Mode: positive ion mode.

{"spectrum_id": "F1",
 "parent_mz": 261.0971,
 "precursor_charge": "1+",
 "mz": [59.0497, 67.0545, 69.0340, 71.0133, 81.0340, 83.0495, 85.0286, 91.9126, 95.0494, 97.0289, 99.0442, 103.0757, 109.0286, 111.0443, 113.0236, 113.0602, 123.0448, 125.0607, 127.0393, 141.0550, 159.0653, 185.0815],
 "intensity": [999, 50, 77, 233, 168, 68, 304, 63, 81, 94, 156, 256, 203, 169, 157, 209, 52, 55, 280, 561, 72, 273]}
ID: Peaks explained: 185.0815 C9H13O4+, 141.0550 C7H9O3+, 127.0393 C6H7O3+, 103.0757 C5H11O2+, 85.0286 C4H5O2+, 59.0497 C3H7O+. Composition C11H17O7+; not identified further. RT 4.8 min.

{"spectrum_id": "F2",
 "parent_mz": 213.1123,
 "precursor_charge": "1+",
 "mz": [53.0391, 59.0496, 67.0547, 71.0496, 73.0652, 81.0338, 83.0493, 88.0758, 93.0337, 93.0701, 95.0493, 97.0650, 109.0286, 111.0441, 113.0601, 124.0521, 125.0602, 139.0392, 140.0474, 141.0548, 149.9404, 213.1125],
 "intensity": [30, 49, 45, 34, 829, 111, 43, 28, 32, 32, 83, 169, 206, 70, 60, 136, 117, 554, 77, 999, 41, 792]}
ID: Composition C11H17O4+; not identified further. RT 5.7 min.

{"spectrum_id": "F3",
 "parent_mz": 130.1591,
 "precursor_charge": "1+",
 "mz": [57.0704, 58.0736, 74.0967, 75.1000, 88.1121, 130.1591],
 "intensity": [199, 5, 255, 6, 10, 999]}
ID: Composition C8H20N+; not identified further. Class: Organonitrogen compounds. RT 11.8 min.

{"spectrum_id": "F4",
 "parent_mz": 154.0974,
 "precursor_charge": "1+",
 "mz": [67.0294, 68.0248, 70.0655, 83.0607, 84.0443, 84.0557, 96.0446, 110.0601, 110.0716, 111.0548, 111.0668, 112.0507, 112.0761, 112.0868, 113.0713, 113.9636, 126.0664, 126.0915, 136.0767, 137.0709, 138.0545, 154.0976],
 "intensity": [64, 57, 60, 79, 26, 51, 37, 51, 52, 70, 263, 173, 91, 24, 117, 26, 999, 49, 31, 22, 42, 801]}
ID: Fragment formulas: 126.0664 C5H8N3O+, 112.0507 C4H6N3O+. Composition C7H12N3O+; not identified further. RT 11.7 min.

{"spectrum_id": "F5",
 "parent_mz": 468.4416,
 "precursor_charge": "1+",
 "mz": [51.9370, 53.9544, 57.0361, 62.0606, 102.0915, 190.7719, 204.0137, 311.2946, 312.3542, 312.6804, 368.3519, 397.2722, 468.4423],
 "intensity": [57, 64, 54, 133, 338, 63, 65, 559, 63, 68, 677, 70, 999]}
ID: Main product ions: 368.3519 C23H46NO2+, 311.2946 C20H39O2+, 102.0915 C5H12NO+, 62.0606 C2H8NO+. Ion C29H58NO3+, likely [M+H]+ of C29H57NO3; structure open. Class: Fatty Acyls. RT 7.9 min.
Chance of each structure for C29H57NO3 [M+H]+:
- CCCCCCCCCCCCCCCCCC(=O)OCCN1C(C)(C)CC(O)CC1(C)C (0.61)
- not listed (0.39)

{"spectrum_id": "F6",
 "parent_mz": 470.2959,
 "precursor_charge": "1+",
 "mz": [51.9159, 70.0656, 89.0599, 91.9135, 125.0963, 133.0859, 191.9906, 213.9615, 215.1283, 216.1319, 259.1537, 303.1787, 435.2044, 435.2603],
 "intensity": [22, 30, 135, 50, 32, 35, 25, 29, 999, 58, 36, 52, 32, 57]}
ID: Ion C21H44NO10+, likely [M+NH4]+ of C21H40O10; structure open. RT 3.9 min.
Chance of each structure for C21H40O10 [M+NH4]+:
- O=C(O)CCCCCCCC(=O)OCCOCCOCCOCCOCCOCCO (in silico) (0.21)
- not listed (0.79)

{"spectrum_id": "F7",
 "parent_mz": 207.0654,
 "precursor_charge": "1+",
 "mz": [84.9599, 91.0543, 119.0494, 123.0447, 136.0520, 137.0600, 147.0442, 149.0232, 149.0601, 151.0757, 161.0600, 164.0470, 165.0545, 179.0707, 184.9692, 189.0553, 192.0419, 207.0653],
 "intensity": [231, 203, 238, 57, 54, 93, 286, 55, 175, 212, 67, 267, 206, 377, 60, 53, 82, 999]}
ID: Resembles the [M+H-H2O]+ spectrum of 3-hydroxy-4-methoxymandelic acid (COc1ccc(C(O)C(=O)O)cc1O, m/z 181.0495); the precursor differs by +C2H2. That gives C11H11O4+. The formula is firmer than the structure. RT 3.6 min.

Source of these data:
Organism or sample type: Homo sapiens
Acquired on: Q Exactive
Study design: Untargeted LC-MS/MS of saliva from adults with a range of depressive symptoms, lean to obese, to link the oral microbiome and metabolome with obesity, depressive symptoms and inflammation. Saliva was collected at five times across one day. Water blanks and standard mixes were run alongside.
Sample: time: 10:00 h; material: saliva; extract: 80% methanol
Title: SEED - Saliva Dataset
MassIVE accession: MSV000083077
